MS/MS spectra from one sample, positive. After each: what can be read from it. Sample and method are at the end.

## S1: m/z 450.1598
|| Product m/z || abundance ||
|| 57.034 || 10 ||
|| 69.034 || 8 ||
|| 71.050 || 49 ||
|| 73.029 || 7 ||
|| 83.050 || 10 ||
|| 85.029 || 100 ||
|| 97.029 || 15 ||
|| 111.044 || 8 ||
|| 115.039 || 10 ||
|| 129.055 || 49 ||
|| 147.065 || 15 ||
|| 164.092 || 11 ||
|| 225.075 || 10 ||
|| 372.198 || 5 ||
Ion C18H28NO12+, likely [M+NH4]+ of C18H24O12; structure open. (p = 0.99). tR 2.2 min.
Peak formulas, by exact mass: m/z 164.092 C6H14NO4+; m/z 147.065 C6H11O4+; m/z 129.055 C6H9O3+; m/z 115.039 C5H7O3+; m/z 111.044 C6H7O2+; m/z 97.029 C5H5O2+; m/z 85.029 C4H5O2+; m/z 83.050 C5H7O+; m/z 73.029 C3H5O2+; m/z 71.050 C4H7O+; m/z 69.034 C4H5O+; m/z 57.034 C3H5O+

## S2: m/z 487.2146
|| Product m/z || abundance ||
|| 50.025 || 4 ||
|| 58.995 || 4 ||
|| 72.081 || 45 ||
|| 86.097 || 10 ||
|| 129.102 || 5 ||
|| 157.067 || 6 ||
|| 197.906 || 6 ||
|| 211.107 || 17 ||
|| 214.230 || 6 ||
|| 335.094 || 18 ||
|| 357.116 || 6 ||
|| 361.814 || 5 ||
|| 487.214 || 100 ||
Not annotated. tR 2.8 min.

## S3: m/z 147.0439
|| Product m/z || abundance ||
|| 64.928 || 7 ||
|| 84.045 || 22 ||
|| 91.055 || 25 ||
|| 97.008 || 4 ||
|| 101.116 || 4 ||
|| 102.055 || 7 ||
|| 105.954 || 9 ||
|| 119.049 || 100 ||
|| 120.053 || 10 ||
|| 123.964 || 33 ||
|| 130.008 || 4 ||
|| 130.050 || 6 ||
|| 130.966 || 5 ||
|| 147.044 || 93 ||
Ion formula C9H7O2+; adduct and structure open. (p = 0.98). tR 2.5 min.
Peak formulas, by exact mass: m/z 147.044 C9H7O2+ precursor; m/z 119.049 C8H7O+; m/z 91.055 C7H7+

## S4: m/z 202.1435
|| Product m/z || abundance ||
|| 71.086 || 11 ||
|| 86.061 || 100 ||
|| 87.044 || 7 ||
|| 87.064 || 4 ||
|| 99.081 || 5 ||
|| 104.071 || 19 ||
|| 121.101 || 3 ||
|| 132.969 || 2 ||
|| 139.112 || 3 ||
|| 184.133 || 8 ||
Level 2: GABA-C6:0 | C10H19NO3 | [M+H]+ | CCCCCC(=O)NCCCC(=O)O. tR 2.9 min.
Peak formulas, by exact mass: m/z 104.071 C4H10NO2+; m/z 99.081 C6H11O+; m/z 87.044 C4H7O2+; m/z 86.061 C4H8NO+

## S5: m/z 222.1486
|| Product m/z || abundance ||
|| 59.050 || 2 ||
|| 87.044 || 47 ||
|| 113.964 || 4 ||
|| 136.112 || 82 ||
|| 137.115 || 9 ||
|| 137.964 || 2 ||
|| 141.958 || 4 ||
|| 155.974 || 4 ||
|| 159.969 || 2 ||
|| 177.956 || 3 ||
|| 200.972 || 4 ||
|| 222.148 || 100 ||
Ion formula C13H20NO2+; adduct and structure open. (p = 0.91). tR 2.1 min.
Peak formulas, by exact mass: m/z 222.148 C13H20NO2+ precursor; m/z 136.112 C9H14N+; m/z 87.044 C4H7O2+

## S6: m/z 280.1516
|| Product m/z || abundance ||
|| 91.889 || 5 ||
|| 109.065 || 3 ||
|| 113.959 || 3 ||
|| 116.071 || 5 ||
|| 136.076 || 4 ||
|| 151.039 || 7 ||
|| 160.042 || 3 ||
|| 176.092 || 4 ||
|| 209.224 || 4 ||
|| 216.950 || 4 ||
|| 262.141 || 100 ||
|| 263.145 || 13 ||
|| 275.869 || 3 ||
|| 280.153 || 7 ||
Ion formula C13H23NNaO4+; adduct and structure open. This ion alone may not settle the call. (p = 0.93). tR 3.3 min.
Peak formulas, by exact mass: m/z 280.153 C13H23NNaO4+ precursor; m/z 262.141 C13H21NNaO3+; m/z 151.039 C8H7O3+; m/z 116.071 C5H10NO2+

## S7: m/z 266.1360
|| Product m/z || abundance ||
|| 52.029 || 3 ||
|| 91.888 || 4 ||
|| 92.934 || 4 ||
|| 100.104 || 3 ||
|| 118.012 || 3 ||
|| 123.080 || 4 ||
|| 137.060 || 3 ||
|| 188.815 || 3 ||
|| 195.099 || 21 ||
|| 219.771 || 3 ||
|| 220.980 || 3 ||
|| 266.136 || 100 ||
Ion formula C12H21NNaO4+; adduct and structure open. This ion alone may not settle the call. (p = 0.98). tR 3.4 min.
Peak formulas, by exact mass: m/z 266.136 C12H21NNaO4+ precursor; m/z 195.099 C9H16NaO3+; m/z 137.060 C8H9O2+; m/z 123.080 C8H11O+

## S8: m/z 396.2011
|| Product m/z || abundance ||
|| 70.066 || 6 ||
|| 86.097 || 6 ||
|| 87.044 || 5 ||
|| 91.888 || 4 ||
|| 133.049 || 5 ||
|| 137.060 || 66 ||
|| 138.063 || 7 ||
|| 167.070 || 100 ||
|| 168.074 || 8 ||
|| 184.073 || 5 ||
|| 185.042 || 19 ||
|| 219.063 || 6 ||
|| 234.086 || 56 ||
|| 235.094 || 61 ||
Ion C20H30NO7+, likely [M+NH4]+ of C20H26O7; structure open. (p = 0.93). tR 2.2 min.
Peak formulas, by exact mass: m/z 167.070 C9H11O3+; m/z 137.060 C8H9O2+; m/z 133.049 C5H9O4+; m/z 87.044 C4H7O2+
Structure candidates for C20H26O7 [M+NH4]+, most likely first: 4,7,9,9'-Tetrahydroxy-3,3'-dimethoxy-8-O-4'-neolignan, COc1cc(C(O)C(CO)Oc2ccc(CCCO)cc2OC)ccc1O: 0.08; CCOC(c1ccc(O)c(OC)c1)C(CO)c1cc(OC)c(O)c(OC)c1: 0.03; COc1cc(C(OC)C(CO)Oc2ccc(C(C)O)cc2OC)ccc1O (in silico): 0.03; not listed: 0.86

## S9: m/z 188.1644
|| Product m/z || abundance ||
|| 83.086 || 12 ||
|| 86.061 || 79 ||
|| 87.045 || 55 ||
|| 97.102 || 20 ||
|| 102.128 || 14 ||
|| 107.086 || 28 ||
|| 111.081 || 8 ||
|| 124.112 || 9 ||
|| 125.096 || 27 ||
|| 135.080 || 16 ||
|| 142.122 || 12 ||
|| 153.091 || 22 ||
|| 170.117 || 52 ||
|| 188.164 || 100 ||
Ion C10H22NO2+, likely [M+H]+ of C10H21NO2; structure open. (p = 0.93). tR 2.3 min.
Peak formulas, by exact mass: m/z 188.164 C10H22NO2+ precursor; m/z 142.122 C8H16NO+; m/z 125.096 C8H13O+; m/z 124.112 C8H14N+; m/z 111.081 C7H11O+; m/z 107.086 C8H11+; m/z 102.128 C6H16N+; m/z 97.102 C7H13+; m/z 87.045 C4H7O2+; m/z 86.061 C4H8NO+; m/z 83.086 C6H11+

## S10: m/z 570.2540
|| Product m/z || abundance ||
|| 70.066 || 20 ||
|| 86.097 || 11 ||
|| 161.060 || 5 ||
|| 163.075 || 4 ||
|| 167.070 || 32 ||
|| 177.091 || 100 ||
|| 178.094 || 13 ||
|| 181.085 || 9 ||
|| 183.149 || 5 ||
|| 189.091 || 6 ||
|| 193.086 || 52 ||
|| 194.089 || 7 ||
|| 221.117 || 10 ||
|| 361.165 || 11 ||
Ion C27H40NO12+, likely [M+NH4]+ of C27H36O12; structure open. (p = 0.98). tR 3.0 min.
Peak formulas, by exact mass: m/z 361.165 C20H25O6+; m/z 221.117 C13H17O3+; m/z 193.086 C11H13O3+; m/z 189.091 C12H13O2+; m/z 181.085 C10H13O3+; m/z 177.091 C11H13O2+; m/z 167.070 C9H11O3+; m/z 161.060 C10H9O2+

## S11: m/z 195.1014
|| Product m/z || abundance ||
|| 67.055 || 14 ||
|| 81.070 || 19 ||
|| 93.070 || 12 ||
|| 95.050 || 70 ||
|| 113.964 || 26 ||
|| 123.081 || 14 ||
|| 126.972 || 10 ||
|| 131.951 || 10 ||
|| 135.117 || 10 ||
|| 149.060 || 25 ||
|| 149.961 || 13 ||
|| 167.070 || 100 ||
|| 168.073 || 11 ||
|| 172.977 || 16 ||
Ion C11H15O3+, likely [M+H]+ of C11H14O3; structure open. (p = 0.98). tR 4.9 min.
Peak formulas, by exact mass: m/z 167.070 C9H11O3+; m/z 149.060 C9H9O2+; m/z 123.081 C8H11O+; m/z 95.050 C6H7O+; m/z 93.070 C7H9+; m/z 81.070 C6H9+; m/z 67.055 C5H7+
Structure candidates for C11H14O3 [M+H]+, most likely first: Ethyl 4-ethoxybenzoate, CCOC(=O)c1ccc(OCC)cc1: 0.36; not listed: 0.64

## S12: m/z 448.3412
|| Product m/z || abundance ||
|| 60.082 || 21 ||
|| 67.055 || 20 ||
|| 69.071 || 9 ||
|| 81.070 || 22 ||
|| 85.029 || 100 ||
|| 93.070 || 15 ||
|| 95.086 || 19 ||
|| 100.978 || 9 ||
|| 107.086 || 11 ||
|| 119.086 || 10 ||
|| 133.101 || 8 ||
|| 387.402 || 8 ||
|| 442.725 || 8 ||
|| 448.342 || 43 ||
Ion formula C27H46NO4+; adduct and structure open. (p = 1.00). tR 5.3 min.
Peak formulas, by exact mass: m/z 448.342 C27H46NO4+ precursor; m/z 133.101 C10H13+; m/z 119.086 C9H11+; m/z 107.086 C8H11+; m/z 95.086 C7H11+; m/z 93.070 C7H9+; m/z 85.029 C4H5O2+; m/z 81.070 C6H9+; m/z 69.071 C5H9+; m/z 67.055 C5H7+; m/z 60.082 C3H10N+

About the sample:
Organism: Homo sapiens
Instrument: Q Exactive
Study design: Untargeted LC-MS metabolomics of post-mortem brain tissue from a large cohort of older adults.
Material: brain tissue
Project: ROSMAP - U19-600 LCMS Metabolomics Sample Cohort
